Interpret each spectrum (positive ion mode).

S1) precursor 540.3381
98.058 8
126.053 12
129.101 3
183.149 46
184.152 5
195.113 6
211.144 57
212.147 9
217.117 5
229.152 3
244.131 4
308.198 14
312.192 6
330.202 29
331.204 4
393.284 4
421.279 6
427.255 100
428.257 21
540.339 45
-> Likely formula C26H45N5O7 ([M+H]+, ion C26H46N5O7+). Class: Polypeptides. RT 4.7 min.
Peak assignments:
- 126.053 = C6H8NO2+
- 183.149 = C10H19N2O+
- 195.113 = C10H15N2O2+
- 217.117 = C9H17N2O4+
- 312.192 = C15H26N3O4+
- 421.279 = C22H37N4O4+
- 540.339 = precursor
Ranked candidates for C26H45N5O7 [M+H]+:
- CCC(C)C(N)C(=O)N1CCCC1C(=O)N1CCCC1C(=O)NC(CC(C)C)C(=O)NC(C(=O)O)C(C)O 0.46
- CCC(C)C(N)C(=O)N1CCCC1C(=O)N1CCCC1C(=O)NC(C(=O)NC(C(=O)O)C(C)O)C(C)CC (in silico) 0.04
- CC(C)CC(N)C(=O)N1CCCC1C(=O)N1CCCC1C(=O)NC(CC(C)C)C(=O)NC(C(=O)O)C(C)O (in silico) 0.03
- not listed 0.47

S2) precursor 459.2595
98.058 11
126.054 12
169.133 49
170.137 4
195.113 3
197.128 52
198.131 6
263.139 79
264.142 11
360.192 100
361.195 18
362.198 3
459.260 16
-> Likely formula C24H34N4O5 ([M+H]+, ion C24H35N4O5+). Class: Polypeptides. RT 4.7 min.
Peak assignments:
- 98.058 = C5H8NO+
- 126.054 = C6H8NO2+
- 169.133 = C9H17N2O+
- 197.128 = C10H17N2O2+
- 459.260 = precursor
Ranked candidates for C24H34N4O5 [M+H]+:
- CC(C)C(N)C(=O)N1CCCC1C(=O)N1CCCC1C(=O)NC(Cc1ccccc1)C(=O)O (in silico) 0.23
- not listed 0.77

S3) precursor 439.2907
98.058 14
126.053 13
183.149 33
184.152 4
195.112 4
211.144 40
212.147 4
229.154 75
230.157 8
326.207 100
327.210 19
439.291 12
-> Likely formula C22H38N4O5 ([M+H]+, ion C22H39N4O5+). Class: Polypeptides. RT 4.8 min.
Peak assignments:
- 98.058 = C5H8NO+
- 126.053 = C6H8NO2+
- 183.149 = C10H19N2O+
- 439.291 = precursor
Ranked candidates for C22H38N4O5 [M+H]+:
- CC(C)CC(N)C(=O)N1CCCC1C(=O)N1CCCC1C(=O)NC(CC(C)C)C(=O)O 0.09
- CCC(C)C(N)C(=O)N1CCCC1C(=O)N1CCCC1C(=O)NC(CC(C)C)C(=O)O (in silico) 0.07
- CCC(C)C(NC(=O)C1CCCN1C(=O)C1CCCN1C(=O)C(N)CC(C)C)C(=O)O (in silico) 0.04
- CCC(C)C(N)C(=O)N1CCCC1C(=O)N1CCCC1C(=O)NC(C(=O)O)C(C)CC (in silico) 0.04
- not listed 0.76

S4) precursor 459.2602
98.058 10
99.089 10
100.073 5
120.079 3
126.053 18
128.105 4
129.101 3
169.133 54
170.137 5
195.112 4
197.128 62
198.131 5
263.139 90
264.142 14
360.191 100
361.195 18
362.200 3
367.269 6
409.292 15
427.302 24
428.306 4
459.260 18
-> Likely formula C24H34N4O5 ([M+H]+, ion C24H35N4O5+). Class: Polypeptides. RT 4.8 min.
Peak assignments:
- 98.058 = C5H8NO+
- 99.089 = C5H11N2+
- 126.053 = C6H8NO2+
- 128.105 = C7H14NO+
- 169.133 = C9H17N2O+
- 197.128 = C10H17N2O2+
- 459.260 = precursor
Ranked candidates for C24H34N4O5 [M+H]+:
- CC(C)C(N)C(=O)N1CCCC1C(=O)N1CCCC1C(=O)NC(Cc1ccccc1)C(=O)O (in silico) 0.23
- not listed 0.77

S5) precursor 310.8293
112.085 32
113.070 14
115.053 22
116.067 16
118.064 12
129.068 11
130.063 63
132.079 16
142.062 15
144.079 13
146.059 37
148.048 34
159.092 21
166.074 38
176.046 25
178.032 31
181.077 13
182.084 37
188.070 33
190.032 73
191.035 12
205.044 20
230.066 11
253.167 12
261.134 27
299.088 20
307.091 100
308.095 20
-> Not annotated. RT 6.5 min.

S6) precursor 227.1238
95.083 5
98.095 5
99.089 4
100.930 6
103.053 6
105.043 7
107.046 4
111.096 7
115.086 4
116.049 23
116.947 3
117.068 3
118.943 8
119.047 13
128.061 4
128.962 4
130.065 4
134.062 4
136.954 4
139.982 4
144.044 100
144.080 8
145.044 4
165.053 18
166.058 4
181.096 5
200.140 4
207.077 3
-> Unassigned. RT 6.7 min.

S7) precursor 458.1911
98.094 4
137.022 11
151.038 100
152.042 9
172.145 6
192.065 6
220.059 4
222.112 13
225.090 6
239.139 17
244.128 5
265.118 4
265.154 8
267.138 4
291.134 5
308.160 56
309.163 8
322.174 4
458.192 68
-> Likely formula C23H27N3O7 ([M+H]+, ion C23H28N3O7+). Class: Benzene and substituted derivatives. RT 7.2 min.
Peak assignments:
- 137.022 = C7H5O3+
- 151.038 = C8H7O3+
- 192.065 = C10H10NO3+
- 220.059 = C11H10NO4+
- 222.112 = C12H16NO3+
- 225.090 = C15H13O2+
- 244.128 = C10H18N3O4+
- 458.192 = precursor
Ranked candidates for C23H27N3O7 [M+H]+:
- COc1cccc(C(=O)NCCCCNC(=O)C2N=C(c3cccc(O)c3O)OC2C)c1O (in silico) 0.11
- not listed 0.89

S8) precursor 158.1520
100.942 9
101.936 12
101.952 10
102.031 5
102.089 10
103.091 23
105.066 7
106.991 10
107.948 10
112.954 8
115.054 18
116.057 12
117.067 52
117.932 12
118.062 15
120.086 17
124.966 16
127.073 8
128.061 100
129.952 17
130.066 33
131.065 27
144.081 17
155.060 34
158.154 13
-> No annotation. RT 7.3 min.

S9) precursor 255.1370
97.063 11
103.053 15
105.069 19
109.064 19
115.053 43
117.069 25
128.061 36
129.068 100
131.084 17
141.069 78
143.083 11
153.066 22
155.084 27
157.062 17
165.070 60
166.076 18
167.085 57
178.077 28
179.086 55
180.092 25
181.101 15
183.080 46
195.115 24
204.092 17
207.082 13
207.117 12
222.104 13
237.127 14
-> The ion is C17H19O2+. RT 7.4 min.
Peak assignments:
- 97.063 = C6H9O+
- 103.053 = C8H7+
- 105.069 = C8H9+
- 109.064 = C7H9O+
- 115.053 = C9H7+
- 117.069 = C9H9+
- 129.068 = C10H9+
- 131.084 = C10H11+
- 141.069 = C11H9+
- 143.083 = C11H11+
- 155.084 = C12H11+
- 157.062 = C11H9O+ loss of C6H10O
- 165.070 = C13H9+ loss of C4H10O2
- 167.085 = C13H11+ loss of C4H8O2
- 179.086 = C14H11+ loss of C3H8O2
- 181.101 = C14H13+ loss of C3H6O2
- 183.080 = C13H11O+ loss of C4H8O
- 195.115 = C15H15+ loss of C2H4O2
- 207.117 = C16H15+ loss of CH4O2
- 237.127 = C17H17O+ loss of H2O

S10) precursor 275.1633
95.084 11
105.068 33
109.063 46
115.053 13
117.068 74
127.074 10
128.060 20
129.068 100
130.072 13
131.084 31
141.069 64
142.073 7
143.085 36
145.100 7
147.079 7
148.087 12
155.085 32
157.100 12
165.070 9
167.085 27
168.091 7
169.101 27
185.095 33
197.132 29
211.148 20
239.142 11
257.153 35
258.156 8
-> The ion is C17H23O3+. RT 7.6 min.
Peak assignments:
- 95.084 = C7H11+
- 105.068 = C8H9+
- 109.063 = C7H9O+
- 115.053 = C9H7+
- 117.068 = C9H9+
- 127.074 = C7H11O2+
- 129.068 = C10H9+
- 131.084 = C10H11+
- 141.069 = C11H9+
- 143.085 = C11H11+
- 145.100 = C11H13+
- 147.079 = C10H11O+
- 155.085 = C12H11+
- 157.100 = C12H13+
- 169.101 = C13H13+
- 185.095 = C13H13O+ loss of C4H10O2
- 197.132 = C15H17+ loss of C2H6O3
- 211.148 = C16H19+ loss of CH2O2 + H2O
- 239.142 = C17H19O+ loss of 2 H2O
- 257.153 = C17H21O2+ loss of H2O

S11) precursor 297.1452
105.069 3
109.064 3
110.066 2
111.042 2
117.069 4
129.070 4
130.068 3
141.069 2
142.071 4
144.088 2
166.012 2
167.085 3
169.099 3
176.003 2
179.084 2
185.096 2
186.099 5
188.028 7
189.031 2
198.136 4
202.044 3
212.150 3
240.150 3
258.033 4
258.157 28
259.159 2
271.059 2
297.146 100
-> The ion is C17H22NaO3+. This ion alone may not settle the call. RT 7.7 min.
Peak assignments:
- 105.069 = C8H9+
- 109.064 = C7H9O+
- 117.069 = C9H9+
- 129.070 = C10H9+
- 141.069 = C11H9+
- 167.085 = C13H11+
- 179.084 = C14H11+
- 185.096 = C13H13O+
- 297.146 = precursor

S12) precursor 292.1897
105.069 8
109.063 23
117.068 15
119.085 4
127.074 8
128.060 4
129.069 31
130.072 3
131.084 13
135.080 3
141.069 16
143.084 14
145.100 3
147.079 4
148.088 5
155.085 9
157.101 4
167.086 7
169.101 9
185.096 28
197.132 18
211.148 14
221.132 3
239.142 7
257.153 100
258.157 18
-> Likely formula C17H22O3 ([M+NH4]+, ion C17H26NO3+). RT 7.7 min.
Peak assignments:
- 105.069 = C8H9+
- 109.063 = C7H9O+
- 117.068 = C9H9+
- 127.074 = C7H11O2+
- 129.069 = C10H9+
- 131.084 = C10H11+
- 141.069 = C11H9+
- 143.084 = C11H11+
- 147.079 = C10H11O+
- 155.085 = C12H11+
- 157.101 = C12H13+
- 197.132 = C15H17+ loss of C2H9NO3
- 211.148 = C16H19+ loss of CH7NO3
- 239.142 = C17H19O+ loss of 2 H2O + NH3
- 257.153 = C17H21O2+ loss of H2O + NH3

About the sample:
Sample origin: Photorhabdus
Mass spectrometer: impact
Preparation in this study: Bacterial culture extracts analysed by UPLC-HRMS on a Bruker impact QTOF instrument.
Dataset: Xenorhabdus Photorhabdus GoetheUni
Tags: Xenorhabdus, Photorhabus
Accession: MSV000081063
